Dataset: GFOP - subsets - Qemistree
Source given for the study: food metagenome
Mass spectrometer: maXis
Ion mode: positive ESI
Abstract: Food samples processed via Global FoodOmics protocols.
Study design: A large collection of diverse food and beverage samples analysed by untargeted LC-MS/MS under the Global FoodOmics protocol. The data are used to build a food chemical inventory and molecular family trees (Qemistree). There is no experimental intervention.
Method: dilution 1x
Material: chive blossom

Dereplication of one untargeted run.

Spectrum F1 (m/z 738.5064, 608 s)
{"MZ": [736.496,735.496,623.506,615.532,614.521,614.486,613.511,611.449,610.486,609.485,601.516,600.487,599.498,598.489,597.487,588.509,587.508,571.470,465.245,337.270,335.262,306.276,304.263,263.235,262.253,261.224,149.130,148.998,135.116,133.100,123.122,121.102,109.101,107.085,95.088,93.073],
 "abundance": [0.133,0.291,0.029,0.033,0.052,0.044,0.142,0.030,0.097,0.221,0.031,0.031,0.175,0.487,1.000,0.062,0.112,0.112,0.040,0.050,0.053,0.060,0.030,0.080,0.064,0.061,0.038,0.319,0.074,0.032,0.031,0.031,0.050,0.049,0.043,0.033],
 "annotation": ["","","","","","","","","","","","","","","C39H65O4+","","","C37H63O4+","","","","","","","C18H32N+","","","","","","","","C8H13+","C8H11+","",""]}
What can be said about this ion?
[M+H]+ of PE 36:5, C41H72NO8P (rule-based lipid annotation).

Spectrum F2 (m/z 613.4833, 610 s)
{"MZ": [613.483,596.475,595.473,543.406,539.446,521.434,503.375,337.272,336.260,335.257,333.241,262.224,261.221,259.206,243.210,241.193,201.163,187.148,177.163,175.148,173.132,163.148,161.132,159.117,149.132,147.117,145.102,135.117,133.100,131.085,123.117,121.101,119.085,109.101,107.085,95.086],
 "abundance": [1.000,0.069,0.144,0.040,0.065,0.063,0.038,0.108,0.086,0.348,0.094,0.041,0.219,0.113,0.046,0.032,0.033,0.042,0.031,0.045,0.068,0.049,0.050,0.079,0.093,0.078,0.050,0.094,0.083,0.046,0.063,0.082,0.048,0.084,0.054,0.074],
 "annotation": ["precursor","","C39H63O4+ (H2O lost)","C34H55O5+ (C5H10 lost)","C36H59O3+ (C3H6O2 lost)","C36H57O2+ (C3H8O3 lost)","C31H51O5+","C21H37O3+","","C21H35O3+","C21H33O3+","","C18H29O+","C18H27O+","C18H27+","","C15H21+","C14H19+","C13H21+","C13H19+","C13H17+","C12H19+","C12H17+","C12H15+","C11H17+","C11H15+","C11H13+","C10H15+","C10H13+","C10H11+","C9H15+","C9H13+","C9H11+","C8H13+","C8H11+","C7H11+"]}
Which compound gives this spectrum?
Composition C39H65O5+; not identified further. Class: Glycerolipids.

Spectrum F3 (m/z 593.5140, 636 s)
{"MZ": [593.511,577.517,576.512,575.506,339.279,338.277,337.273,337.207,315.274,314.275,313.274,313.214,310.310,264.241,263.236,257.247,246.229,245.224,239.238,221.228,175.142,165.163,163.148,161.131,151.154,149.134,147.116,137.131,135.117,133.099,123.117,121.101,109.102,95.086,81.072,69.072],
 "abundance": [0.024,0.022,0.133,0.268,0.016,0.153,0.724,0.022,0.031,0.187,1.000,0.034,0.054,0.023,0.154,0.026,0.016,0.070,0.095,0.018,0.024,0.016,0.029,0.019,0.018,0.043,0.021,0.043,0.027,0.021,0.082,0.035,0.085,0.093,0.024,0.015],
 "annotation": ["precursor","","","C37H67O4+ (H2O lost)","","","C21H37O3+","","","","C19H37O3+","","","","C18H31O+","","","","C16H31O+","","","","","","","","","","","","C9H15+","","C8H13+","C7H11+","",""]}
What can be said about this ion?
Ion C37H69O5+, likely [M+H]+ of C37H68O5; structure open.

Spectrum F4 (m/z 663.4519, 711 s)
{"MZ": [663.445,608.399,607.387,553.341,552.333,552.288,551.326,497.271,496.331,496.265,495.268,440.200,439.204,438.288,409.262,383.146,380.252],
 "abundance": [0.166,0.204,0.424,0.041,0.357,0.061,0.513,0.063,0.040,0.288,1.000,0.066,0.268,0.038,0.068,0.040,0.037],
 "annotation": ["","C38H57O4P+•","","","","","C34H48O4P+","","","","C30H40O4P+","","C26H32O4P+","","","",""]}
What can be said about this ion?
Tris(2,4-di-tert-butylphenyl)phosphate, C42H63O4P, [M+H]+, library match (level 2). SMILES CC(C)(C)c1ccc(OP(=O)(Oc2ccc(C(C)(C)C)cc2C(C)(C)C)Oc2ccc(C(C)(C)C)cc2C(C)(C)C)c(C(C)(C)C)c1
